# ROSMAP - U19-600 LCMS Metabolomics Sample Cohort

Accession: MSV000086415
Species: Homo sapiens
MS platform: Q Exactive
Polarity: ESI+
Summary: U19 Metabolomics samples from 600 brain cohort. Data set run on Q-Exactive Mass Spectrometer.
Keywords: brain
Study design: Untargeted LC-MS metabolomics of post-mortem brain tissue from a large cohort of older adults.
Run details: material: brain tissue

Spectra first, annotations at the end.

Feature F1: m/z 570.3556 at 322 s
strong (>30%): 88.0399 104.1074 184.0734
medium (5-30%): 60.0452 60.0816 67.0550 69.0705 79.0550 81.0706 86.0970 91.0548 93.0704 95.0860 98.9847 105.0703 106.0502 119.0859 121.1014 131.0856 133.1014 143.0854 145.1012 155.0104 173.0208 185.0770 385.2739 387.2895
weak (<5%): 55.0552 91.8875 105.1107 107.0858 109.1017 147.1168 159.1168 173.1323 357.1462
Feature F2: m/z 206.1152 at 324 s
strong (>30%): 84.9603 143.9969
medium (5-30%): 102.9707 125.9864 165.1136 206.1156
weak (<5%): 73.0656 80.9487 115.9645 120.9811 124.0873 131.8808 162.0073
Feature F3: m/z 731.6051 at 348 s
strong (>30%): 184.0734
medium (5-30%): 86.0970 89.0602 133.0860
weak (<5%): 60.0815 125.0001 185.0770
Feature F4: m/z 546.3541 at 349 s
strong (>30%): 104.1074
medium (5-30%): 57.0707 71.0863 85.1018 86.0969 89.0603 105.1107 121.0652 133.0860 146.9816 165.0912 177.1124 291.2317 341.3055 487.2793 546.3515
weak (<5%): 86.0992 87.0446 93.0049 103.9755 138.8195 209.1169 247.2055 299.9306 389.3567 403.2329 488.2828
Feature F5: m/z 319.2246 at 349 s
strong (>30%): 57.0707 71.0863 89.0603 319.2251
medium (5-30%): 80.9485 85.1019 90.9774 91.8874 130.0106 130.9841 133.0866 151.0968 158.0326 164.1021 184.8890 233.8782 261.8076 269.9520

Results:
F1 (570.3556): Level 3: LPC 22:5 | C30H52NO7P | [M+H]+.
Assigned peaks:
60.0452 C2H6NO+
60.0816 C3H10N+
67.0550 C5H7+
69.0705 C5H9+
79.0550 C6H7+
81.0706 C6H9+
86.0970 C5H12N+
88.0399 C3H6NO2+
91.0548 C7H7+
93.0704 C7H9+
95.0860 C7H11+
98.9847 H4O4P+
104.1074 C5H14NO+
105.0703 C8H9+
106.0502 C3H8NO3+
107.0858 C8H11+
119.0859 C9H11+
121.1014 C9H13+
131.0856 C10H11+
133.1014 C10H13+
143.0854 C11H11+
145.1012 C11H13+
155.0104 C3H8O5P+
159.1168 C12H15+
173.0208 C3H10O6P+
184.0734 C5H15NO4P+
385.2739 C18H42O6P+
F2 (206.1152): No confident match or formula.
F3 (731.6051): sphingomyelin; SM 36:1;O2; C41H83N2O6P; [M+H]+.
Assigned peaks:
86.0970 C5H12N+
125.0001 C2H6O4P+
184.0734 C5H15NO4P+
F4 (546.3541): C26H54NO7P, [M+Na]+: LPC 18:0 or an isomer (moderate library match). Belongs to lysophosphatidylcholine.
Assigned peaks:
57.0707 C4H9+
71.0863 C5H11+
85.1018 C6H13+
86.0969 C5H12N+
104.1074 C5H14NO+
146.9816 C2H5NaO4P+
341.3055 C21H41O3+
546.3515 precursor
F5 (319.2246): Composition C18H32NaO3+; not identified further. Another ion of the same compound would help confirm this.
Assigned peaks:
57.0707 C4H9+
71.0863 C5H11+
85.1019 C6H13+
319.2251 precursor
